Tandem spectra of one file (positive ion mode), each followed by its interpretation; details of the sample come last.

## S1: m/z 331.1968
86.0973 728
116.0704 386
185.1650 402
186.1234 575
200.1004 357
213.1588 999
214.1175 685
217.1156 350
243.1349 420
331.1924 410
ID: Ion C14H27N4O5+, likely [M+H]+ of C14H26N4O5; structure open. Retention time: 115 s.
Assigned peaks: m/z 243.1349 C11H19N2O4+ loss of C3H8N2O; m/z 214.1175 C9H16N3O3+; m/z 213.1588 C11H21N2O2+; m/z 186.1234 C8H16N3O2+; m/z 185.1650 C10H21N2O+; m/z 116.0704 C5H10NO2+; m/z 86.0973 C5H12N+

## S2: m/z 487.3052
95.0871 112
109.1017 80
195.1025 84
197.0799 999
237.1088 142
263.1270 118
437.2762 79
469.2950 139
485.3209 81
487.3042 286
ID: Composition C29H43O6+; not identified further. Retention time: 583 s.
Assigned peaks: m/z 487.3042 C29H43O6+ (precursor); m/z 469.2950 C29H41O5+ loss of H2O; m/z 263.1270 C15H19O4+; m/z 197.0799 C10H13O4+; m/z 195.1025 C11H15O3+; m/z 109.1017 C8H13+

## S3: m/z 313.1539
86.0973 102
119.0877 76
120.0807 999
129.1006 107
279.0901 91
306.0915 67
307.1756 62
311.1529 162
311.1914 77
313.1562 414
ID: Ion C18H21N2O3+, likely [M+H]+ of C18H20N2O3; structure open. Class: Carboxylic acids and derivatives. Retention time: 180 s.
Assigned peaks: m/z 120.0807 C8H10N+; m/z 86.0973 C5H12N+
Ranked candidates for C18H20N2O3 [M+H]+: Phe-Phe, NC(Cc1ccccc1)C(=O)NC(Cc1ccccc1)C(=O)O: 0.35; other: 0.65

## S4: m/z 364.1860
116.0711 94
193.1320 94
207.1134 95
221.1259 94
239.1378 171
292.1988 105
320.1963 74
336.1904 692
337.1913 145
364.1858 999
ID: Composition C18H26N3O5+; not identified further. Retention time: 222 s.
Assigned peaks: m/z 364.1858 C18H26N3O5+ (precursor); m/z 336.1904 C17H26N3O4+ loss of CO; m/z 320.1963 C17H26N3O3+ loss of CO2; m/z 239.1378 C12H19N2O3+; m/z 207.1134 C11H15N2O2+; m/z 116.0711 C5H10NO2+

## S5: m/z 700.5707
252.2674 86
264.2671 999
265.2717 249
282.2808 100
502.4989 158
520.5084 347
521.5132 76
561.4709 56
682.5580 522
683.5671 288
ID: [M+H]+ of HexCer 18:1;O2/16:0, C40H77NO8 (rule-based lipid annotation). Retention time: 757 s.
Assigned peaks: m/z 682.5580 C40H76NO7+ loss of H2O; m/z 561.4709 C32H65O7+; m/z 520.5084 C34H66NO2+; m/z 502.4989 C34H64NO+; m/z 282.2808 C18H36NO+; m/z 264.2671 C18H34N+; m/z 252.2674 C17H34N+

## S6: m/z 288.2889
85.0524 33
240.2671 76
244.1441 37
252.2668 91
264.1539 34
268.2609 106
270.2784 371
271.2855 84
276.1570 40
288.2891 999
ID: Composition C17H38NO2+; not identified further. Retention time: 403 s.
Assigned peaks: m/z 288.2891 C17H38NO2+ (precursor); m/z 270.2784 C17H36NO+ loss of H2O

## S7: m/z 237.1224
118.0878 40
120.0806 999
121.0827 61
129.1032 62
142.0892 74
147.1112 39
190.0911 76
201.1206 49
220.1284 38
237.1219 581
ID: Ion C12H17N2O3+, likely [M+H]+ of C12H16N2O3; structure open. Retention time: 108 s.
Assigned peaks: m/z 237.1219 C12H17N2O3+ (precursor); m/z 129.1032 C6H13N2O+; m/z 120.0806 C8H10N+

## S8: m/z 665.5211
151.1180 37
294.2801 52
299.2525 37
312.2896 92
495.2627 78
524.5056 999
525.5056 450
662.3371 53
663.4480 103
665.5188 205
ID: Ion C35H74N2O7P+, likely [M+H]+ of C35H73N2O7P; structure open. Retention time: 657 s.
Assigned peaks: m/z 665.5188 C35H74N2O7P+ (precursor); m/z 524.5056 C33H66NO3+; m/z 312.2896 C19H38NO2+; m/z 294.2801 C19H36NO+

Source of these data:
Source: Mus musculus
Instrument: maXis
Sample metadata: extract: ethanol-water (9:1); method: reverse phase C18, ESI positive, maXis Impact HD; health: T1d, NASH driven HCC, no IgA; material: feces; treatment: high-fat diet; antibiotics: none; genotype: Iga knockout; strain: C57Bl/6; time: 6 months
Project: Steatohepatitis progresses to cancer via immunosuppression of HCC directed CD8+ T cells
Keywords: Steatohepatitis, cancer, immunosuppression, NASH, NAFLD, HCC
